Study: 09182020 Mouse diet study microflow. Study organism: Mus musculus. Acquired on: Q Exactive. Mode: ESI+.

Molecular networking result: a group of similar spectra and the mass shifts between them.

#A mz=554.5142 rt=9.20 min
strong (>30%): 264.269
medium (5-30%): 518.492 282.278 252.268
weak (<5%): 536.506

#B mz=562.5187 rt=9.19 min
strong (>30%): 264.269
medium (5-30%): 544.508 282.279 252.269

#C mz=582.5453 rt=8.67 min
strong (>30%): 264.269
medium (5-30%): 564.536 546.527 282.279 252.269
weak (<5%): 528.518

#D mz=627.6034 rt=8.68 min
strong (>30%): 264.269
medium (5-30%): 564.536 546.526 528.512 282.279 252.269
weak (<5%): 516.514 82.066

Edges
D = C +C2H7N (45.058)
C = B +H4O (20.027)
C = A +C2H4 (28.031)

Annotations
C: Lipid Cer 36:1;O3 (C36H71NO4, [M+H]+); chains and positions are not fixed. (p = 0.94)
D: Composition C38H79N2O4+; not identified further.
B: [M+H]+ of Cer 18:1;O2/18:2, C36H67NO3 (rule-based lipid annotation).
A: C34H68NO4+; most likely C34H67NO4 as [M+H]+. No structure assigned. (p = 0.96)
